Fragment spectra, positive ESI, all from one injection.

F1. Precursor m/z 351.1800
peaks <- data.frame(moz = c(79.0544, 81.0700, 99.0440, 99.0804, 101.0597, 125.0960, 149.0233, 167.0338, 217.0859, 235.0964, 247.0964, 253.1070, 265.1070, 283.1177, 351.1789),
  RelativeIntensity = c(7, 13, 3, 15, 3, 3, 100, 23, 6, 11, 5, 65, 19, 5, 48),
  assignment = c("C6H7+", "C6H9+", NA, "C6H11O+", NA, NA, "C8H5O3+", "C8H7O4+", "C13H13O3+", "C13H15O4+", "C14H15O4+", "C13H17O5+", "C14H17O5+", "C14H19O6+", "precursor"))
-> Ion formula probably C19H27O6+. Confidence 0.63. RT = 243 s

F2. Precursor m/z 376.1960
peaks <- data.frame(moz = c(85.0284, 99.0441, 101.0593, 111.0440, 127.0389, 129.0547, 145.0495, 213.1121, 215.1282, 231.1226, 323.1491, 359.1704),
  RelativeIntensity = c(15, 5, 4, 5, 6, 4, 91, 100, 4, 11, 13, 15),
  assignment = c("C4H5O2+", "C5H7O2+", "C5H9O2+", "C6H7O2+", "C6H7O3+", NA, "C6H9O4+", "C11H17O4+", NA, "C11H19O5+", "C17H23O6+", "C17H27O8+"))
-> Ion C17H30NO8+, likely [M+NH4]+ of C17H26O8; structure open. Confidence 0.97. RT = 235 s

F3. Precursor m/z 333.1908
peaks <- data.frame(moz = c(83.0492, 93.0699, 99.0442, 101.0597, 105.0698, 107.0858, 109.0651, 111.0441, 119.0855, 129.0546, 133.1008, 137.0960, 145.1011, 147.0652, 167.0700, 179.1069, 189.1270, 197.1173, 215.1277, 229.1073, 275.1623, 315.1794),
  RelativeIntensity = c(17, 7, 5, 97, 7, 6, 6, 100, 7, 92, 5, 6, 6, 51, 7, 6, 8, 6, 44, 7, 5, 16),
  assignment = c("C5H7O+", "C7H9+", "C5H7O2+", "C5H9O2+", "C8H9+", "C8H11+", "C7H9O+", "C6H7O2+", "C9H11+", "C6H9O3+", "C10H13+", "C9H13O+", "C11H13+", "C6H11O4+", "C9H11O3+", "C11H15O2+", "C13H17O+", "C11H17O3+", "C11H19O4+", "C11H17O5+", NA, "C16H27O6+"))
-> Ion C16H29O7+, likely [M+H]+ of C16H28O7; structure open. Confidence 0.93. RT = 245 s

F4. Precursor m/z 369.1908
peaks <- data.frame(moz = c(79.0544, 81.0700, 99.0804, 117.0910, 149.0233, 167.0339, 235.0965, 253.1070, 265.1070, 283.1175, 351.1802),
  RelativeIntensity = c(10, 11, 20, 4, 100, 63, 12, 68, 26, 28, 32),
  assignment = c("C6H7+", "C6H9+", "C6H11O+", "C6H13O2+", "C8H5O3+", "C8H7O4+", "C13H15O4+", "C13H17O5+", "C14H17O5+", "C14H19O6+", "C19H27O6+"))
-> Composition C19H29O7+; not identified further. Likely class: Benzene and substituted derivatives. Confidence 0.98. RT = 243 s

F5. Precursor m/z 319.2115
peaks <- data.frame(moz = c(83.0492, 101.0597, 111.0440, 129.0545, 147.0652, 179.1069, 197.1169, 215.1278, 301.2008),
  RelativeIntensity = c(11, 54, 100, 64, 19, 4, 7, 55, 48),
  assignment = c("C5H7O+", "C5H9O2+", "C6H7O2+", "C6H9O3+", "C6H11O4+", NA, NA, "C11H19O4+", "C16H29O5+"))
-> Ion C16H31O6+, likely [M+H]+ of C16H30O6; structure open. Likely class: Fatty Acyls. Confidence 1.00. RT = 246 s.
Ranked candidates for C16H30O6 [M+H]+: bis(3-hydroxy-2,2-dimethylpropyl) hexanedioate, CC(C)(CO)COC(=O)CCCCC(=O)OCC(C)(C)CO 0.21 | bis(5-hydroxypentyl) hexanedioate, O=C(CCCCC(=O)OCCCCCO)OCCCCCO 0.05 | none of these 0.74

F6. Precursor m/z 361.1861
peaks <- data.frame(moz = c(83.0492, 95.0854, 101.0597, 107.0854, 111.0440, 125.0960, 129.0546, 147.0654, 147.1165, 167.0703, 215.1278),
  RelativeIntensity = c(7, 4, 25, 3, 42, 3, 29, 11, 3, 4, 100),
  assignment = c("C5H7O+", "C7H11+", "C5H9O2+", NA, "C6H7O2+", NA, "C6H9O3+", "C6H11O4+", NA, NA, "C11H19O4+"))
-> Ion C17H29O8+, likely [M+H]+ of C17H28O8; structure open. Likely class: Carboxylic acids and derivatives. Confidence 0.94. RT = 242 s.
Ranked candidates for C17H28O8 [M+H]+: CC(C)(COC(=O)CCCCC(=O)O)COC(=O)CCCCC(=O)O 0.46 | 6-[5-(5-carboxypentanoyloxy)pentoxy]-6-oxohexanoic acid, O=C(O)CCCCC(=O)OCCCCCOC(=O)CCCCC(=O)O 0.10 | 6-[3-(5-carboxypentanoyloxy)pentoxy]-6-oxohexanoic acid, CCC(CCOC(=O)CCCCC(=O)O)OC(=O)CCCCC(=O)O 0.09 | 6-[2-(5-carboxypentanoyloxy)pentoxy]-6-oxohexanoic acid, CCCC(COC(=O)CCCCC(=O)O)OC(=O)CCCCC(=O)O 0.05 | 6-[4-(5-carboxypentanoyloxy)pentoxy]-6-oxohexanoic acid, CC(CCCOC(=O)CCCCC(=O)O)OC(=O)CCCCC(=O)O 0.04 | none of these 0.26

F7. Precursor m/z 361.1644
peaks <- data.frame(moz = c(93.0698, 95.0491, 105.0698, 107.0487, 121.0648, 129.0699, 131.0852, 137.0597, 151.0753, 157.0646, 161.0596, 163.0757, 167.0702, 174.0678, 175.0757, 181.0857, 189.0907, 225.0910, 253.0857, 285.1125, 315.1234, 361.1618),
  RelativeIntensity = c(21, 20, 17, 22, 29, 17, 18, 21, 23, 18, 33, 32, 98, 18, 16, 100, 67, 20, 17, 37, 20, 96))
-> Unassigned. RT = 203 s

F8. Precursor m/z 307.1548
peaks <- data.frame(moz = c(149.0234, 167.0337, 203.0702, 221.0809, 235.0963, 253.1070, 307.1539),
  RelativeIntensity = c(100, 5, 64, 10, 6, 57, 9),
  assignment = c("C8H5O3+", "C8H7O4+", "C12H11O3+", "C12H13O4+", "C13H15O4+", "C13H17O5+", "precursor"))
-> Composition C17H23O5+; not identified further. Likely class: Benzene and substituted derivatives. Confidence 0.99. RT = 253 s

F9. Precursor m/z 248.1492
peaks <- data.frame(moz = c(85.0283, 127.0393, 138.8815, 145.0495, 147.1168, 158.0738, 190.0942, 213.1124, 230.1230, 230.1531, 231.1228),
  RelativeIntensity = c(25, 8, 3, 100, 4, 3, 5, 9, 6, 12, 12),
  assignment = c("C4H5O2+", "C6H7O3+", NA, "C6H9O4+", NA, NA, NA, "C11H17O4+", NA, NA, "C11H19O5+"))
-> Ion C11H22NO5+, likely [M+NH4]+ of C11H18O5; structure open. Confidence 0.96. RT = 165 s.
Ranked candidates for C11H18O5 [M+NH4]+: 3-(2-tert-butyl-6-oxo-1,3-dioxan-4-yl)propanoic acid, CC(C)(C)C1OC(=O)CC(CCC(=O)O)O1 0.15 | none of these 0.85

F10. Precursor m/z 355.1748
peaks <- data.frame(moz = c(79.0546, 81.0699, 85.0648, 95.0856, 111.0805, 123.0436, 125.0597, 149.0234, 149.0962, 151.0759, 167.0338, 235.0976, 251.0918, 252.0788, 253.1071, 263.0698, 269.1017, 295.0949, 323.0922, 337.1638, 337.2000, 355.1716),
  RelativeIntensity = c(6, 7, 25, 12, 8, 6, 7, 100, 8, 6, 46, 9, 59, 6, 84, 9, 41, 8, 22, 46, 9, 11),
  assignment = c("C6H7+", "C6H9+", "C5H9O+", "C7H11+", "C7H11O+", "C7H7O2+", "C7H9O2+", "C8H5O3+", "C10H13O+", "C9H11O2+", "C8H7O4+", NA, "C13H15O5+", NA, "C13H17O5+", NA, "C13H17O6+", NA, NA, "C18H25O6+", NA, "precursor"))
-> Ion C18H27O7+, likely [M+H]+ of C18H26O7; structure open. Likely class: Benzene and substituted derivatives. Confidence 0.97. RT = 229 s

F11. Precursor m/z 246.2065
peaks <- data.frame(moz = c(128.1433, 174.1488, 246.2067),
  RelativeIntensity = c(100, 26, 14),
  assignment = c("C8H18N+", "C9H20NO2+", "precursor"))
-> Ion C13H28NO3+, likely [M+H]+ of C13H27NO3; structure open. Likely class: Carboxylic acids and derivatives. Confidence 0.91. RT = 186 s

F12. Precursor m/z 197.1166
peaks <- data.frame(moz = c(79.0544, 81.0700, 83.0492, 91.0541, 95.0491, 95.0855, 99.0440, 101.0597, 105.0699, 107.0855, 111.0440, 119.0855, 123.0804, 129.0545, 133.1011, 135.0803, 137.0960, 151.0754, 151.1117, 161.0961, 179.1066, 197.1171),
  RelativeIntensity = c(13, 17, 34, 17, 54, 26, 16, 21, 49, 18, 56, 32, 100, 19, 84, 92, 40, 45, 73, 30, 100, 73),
  assignment = c("C6H7+", "C6H9+", "C5H7O+", "C7H7+", "C6H7O+", "C7H11+", "C5H7O2+", "C5H9O2+", "C8H9+", "C8H11+", "C6H7O2+", NA, "C8H11O+", "C6H9O3+", "C10H13+", "C9H11O+", "C9H13O+", "C9H11O2+", "C10H15O+", "C11H13O+", "C11H15O2+", "precursor"))
-> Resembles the [M+H-H2O]+ spectrum of 3-hydroxy-4-decenoic acid (CCCCCC=CC(O)CC(=O)O, m/z 169.1223); the precursor differs by +CO. Ion formula C11H17O3+. Treat the relationship as a lead only. RT = 246 s

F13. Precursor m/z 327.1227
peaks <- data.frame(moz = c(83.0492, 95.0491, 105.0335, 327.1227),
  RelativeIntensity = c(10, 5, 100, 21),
  assignment = c("C5H7O+", "C6H7O+", "C7H5O+", "precursor"))
-> Composition C19H19O5+; not identified further. Likely class: Benzene and substituted derivatives. Confidence 1.00. RT = 270 s

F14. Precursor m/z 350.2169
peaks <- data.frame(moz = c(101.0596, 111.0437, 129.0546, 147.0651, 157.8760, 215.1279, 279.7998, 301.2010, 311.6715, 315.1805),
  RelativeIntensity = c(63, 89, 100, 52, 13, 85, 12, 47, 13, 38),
  assignment = c("C5H9O2+", "C6H7O2+", "C6H9O3+", "C6H11O4+", NA, "C11H19O4+", NA, NA, NA, "C16H27O6+"))
-> Ion C16H32NO7+, likely [M+NH4]+ of C16H28O7; structure open. Confidence 0.92. RT = 245 s

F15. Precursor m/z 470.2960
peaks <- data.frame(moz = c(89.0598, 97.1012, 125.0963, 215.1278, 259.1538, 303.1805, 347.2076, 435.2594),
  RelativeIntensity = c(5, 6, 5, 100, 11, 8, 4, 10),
  assignment = c("C4H9O2+", "C7H13+", "C8H13O+", "C11H19O4+", NA, NA, NA, "C21H39O9+"))
-> Ion C21H44NO10+, likely [M+NH4]+ of C21H40O10; structure open. Confidence 0.98. RT = 223 s.
Ranked candidates for C21H40O10 [M+NH4]+: O=C(O)CCCCCCCC(=O)OCCOCCOCCOCCOCCOCCO (in silico) 0.21 | none of these 0.79

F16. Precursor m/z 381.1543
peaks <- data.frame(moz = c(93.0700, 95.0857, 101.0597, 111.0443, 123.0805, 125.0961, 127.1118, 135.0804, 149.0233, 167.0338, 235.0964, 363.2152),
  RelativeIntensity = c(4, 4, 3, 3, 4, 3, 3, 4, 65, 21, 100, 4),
  assignment = c("C7H9+", NA, NA, NA, "C8H11O+", NA, NA, "C9H11O+", "C8H5O3+", "C8H7O4+", "C13H15O4+", NA))
-> Ion formula probably C19H25O8+. Confidence 0.77. RT = 265 s

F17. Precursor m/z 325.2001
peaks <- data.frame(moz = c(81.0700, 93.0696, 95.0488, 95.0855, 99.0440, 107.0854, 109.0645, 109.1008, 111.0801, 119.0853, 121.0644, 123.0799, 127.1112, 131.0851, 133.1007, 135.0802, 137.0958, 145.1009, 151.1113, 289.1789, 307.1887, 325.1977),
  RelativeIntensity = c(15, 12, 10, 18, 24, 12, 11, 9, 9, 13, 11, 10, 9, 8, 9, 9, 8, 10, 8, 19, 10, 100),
  assignment = c("C6H9+", "C7H9+", "C6H7O+", "C7H11+", "C5H7O2+", "C8H11+", "C7H9O+", "C8H13+", "C7H11O+", "C9H11+", "C8H9O+", "C8H11O+", NA, "C10H11+", "C10H13+", "C9H11O+", "C9H13O+", "C11H13+", "C10H15O+", NA, NA, "precursor"))
-> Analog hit: 3-[4-methyl-1-(2-methylpropanoyl)-3-oxocyclohexyl]butanoic acid | CC(C)C(=O)C1(C(C)CC(=O)O)CCC(C)C(=O)C1 | [M+H]+ | delta +56.0262 | +C3H4O. So [M+H]+ of C18H28O5. The scaffold is a hypothesis. RT = 233 s

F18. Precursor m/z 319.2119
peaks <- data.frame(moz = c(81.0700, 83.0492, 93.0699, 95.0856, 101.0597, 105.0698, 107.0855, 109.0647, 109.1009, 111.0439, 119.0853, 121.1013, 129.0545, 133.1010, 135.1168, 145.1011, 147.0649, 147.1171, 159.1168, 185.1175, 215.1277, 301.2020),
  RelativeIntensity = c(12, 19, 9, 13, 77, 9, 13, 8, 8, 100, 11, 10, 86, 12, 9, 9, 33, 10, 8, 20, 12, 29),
  assignment = c("C6H9+", "C5H7O+", "C7H9+", "C7H11+", "C5H9O2+", "C8H9+", "C8H11+", "C7H9O+", "C8H13+", "C6H7O2+", "C9H11+", "C9H13+", "C6H9O3+", "C10H13+", "C10H15+", "C11H13+", "C6H11O4+", "C11H15+", "C12H15+", "C10H17O3+", "C11H19O4+", NA))
-> Composition C16H31O6+; not identified further. Another ion of the same compound would help confirm this. Confidence 0.93. RT = 271 s

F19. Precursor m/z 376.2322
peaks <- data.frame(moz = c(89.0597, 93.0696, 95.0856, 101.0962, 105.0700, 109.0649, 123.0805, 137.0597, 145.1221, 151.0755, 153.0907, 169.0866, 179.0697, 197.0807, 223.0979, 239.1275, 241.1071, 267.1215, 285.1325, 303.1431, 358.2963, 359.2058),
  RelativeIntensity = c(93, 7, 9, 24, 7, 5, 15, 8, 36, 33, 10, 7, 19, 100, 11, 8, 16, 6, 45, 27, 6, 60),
  assignment = c("C4H9O2+", "C7H9+", "C7H11+", "C6H13O+", "C8H9+", "C7H9O+", "C8H11O+", "C8H9O2+", "C8H17O2+", "C9H11O2+", "C9H13O2+", "C9H13O3+", "C10H11O3+", "C10H13O4+", NA, NA, NA, NA, NA, "C14H23O7+", NA, "C18H31O7+"))
-> Ion C18H34NO7+, likely [M+NH4]+ of C18H30O7; structure open. Confidence 0.98. RT = 270 s

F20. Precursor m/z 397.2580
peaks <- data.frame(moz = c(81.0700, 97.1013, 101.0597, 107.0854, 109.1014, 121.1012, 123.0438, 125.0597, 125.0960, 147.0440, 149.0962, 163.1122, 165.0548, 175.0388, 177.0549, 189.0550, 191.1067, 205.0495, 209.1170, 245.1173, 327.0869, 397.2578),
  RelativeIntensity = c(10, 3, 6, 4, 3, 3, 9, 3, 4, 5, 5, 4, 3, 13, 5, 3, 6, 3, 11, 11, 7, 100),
  assignment = c("C6H9+", "C7H13+", "C5H9O2+", "C8H11+", "C8H13+", "C9H13+", "C7H7O2+", "C7H9O2+", "C8H13O+", "C9H7O2+", "C10H13O+", "C11H15O+", "C9H9O3+", "C10H7O3+", "C10H9O3+", "C11H9O3+", "C12H15O2+", "C11H9O4+", "C12H17O3+", NA, NA, "precursor"))
-> Composition C22H37O6+; not identified further. Another ion of the same compound would help confirm this. Confidence 0.92. RT = 252 s

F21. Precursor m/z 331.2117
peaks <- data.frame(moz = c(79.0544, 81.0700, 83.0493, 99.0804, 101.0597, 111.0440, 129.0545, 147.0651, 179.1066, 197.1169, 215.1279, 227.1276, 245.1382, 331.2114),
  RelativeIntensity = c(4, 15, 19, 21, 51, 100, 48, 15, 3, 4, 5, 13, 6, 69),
  assignment = c(NA, "C6H9+", "C5H7O+", "C6H11O+", "C5H9O2+", "C6H7O2+", "C6H9O3+", "C6H11O4+", NA, "C11H17O3+", "C11H19O4+", "C12H19O4+", "C12H21O5+", "precursor"))
-> Composition C17H31O6+; not identified further. Likely class: Fatty Acyls. Confidence 0.99. RT = 219 s

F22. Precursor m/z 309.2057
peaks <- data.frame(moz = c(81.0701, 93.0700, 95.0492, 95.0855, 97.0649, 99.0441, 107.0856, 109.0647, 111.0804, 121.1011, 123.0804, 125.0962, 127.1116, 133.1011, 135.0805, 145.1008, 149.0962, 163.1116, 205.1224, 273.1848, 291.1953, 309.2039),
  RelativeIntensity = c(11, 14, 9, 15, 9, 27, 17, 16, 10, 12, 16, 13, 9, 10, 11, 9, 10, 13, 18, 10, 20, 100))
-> Not annotated. RT = 239 s

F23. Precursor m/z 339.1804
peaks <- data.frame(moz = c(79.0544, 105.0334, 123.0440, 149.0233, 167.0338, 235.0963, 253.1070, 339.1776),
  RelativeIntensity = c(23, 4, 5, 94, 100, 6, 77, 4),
  assignment = c("C6H7+", NA, "C7H7O2+", "C8H5O3+", "C8H7O4+", "C13H15O4+", "C13H17O5+", "precursor"))
-> Composition C18H27O6+; not identified further. Likely class: Benzene and substituted derivatives. Confidence 1.00. RT = 273 s

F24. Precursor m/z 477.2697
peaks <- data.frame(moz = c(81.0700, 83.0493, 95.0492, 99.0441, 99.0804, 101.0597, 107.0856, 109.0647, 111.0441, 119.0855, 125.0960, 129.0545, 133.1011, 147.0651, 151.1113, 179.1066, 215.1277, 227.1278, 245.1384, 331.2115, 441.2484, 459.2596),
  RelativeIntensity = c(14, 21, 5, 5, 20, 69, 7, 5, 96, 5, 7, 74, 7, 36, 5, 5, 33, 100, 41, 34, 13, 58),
  assignment = c("C6H9+", "C5H7O+", "C6H7O+", "C5H7O2+", "C6H11O+", "C5H9O2+", "C8H11+", "C7H9O+", "C6H7O2+", "C9H11+", "C8H13O+", "C6H9O3+", "C10H13+", "C6H11O4+", "C10H15O+", "C11H15O2+", "C11H19O4+", "C12H19O4+", "C12H21O5+", "C17H31O6+", "C23H37O8+", "C23H39O9+"))
-> Composition C23H41O10+; not identified further. Confidence 0.98. RT = 253 s

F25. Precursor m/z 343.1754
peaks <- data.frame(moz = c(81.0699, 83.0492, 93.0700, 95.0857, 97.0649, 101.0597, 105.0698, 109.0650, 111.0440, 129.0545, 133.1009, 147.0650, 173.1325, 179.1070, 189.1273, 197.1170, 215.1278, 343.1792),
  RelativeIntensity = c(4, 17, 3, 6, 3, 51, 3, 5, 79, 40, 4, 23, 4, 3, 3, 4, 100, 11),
  assignment = c(NA, "C5H7O+", NA, "C7H11+", NA, "C5H9O2+", NA, "C7H9O+", "C6H7O2+", "C6H9O3+", "C10H13+", "C6H11O4+", NA, NA, NA, NA, "C11H19O4+", "precursor"))
-> Composition C17H27O7+; not identified further. Confidence 0.96. RT = 243 s

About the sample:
Study organism: Homo sapiens
Mass spectrometer: Q Exactive
Setting: house
Extract: ethanol
Material: surface swab
Title: Homechem LCMS data
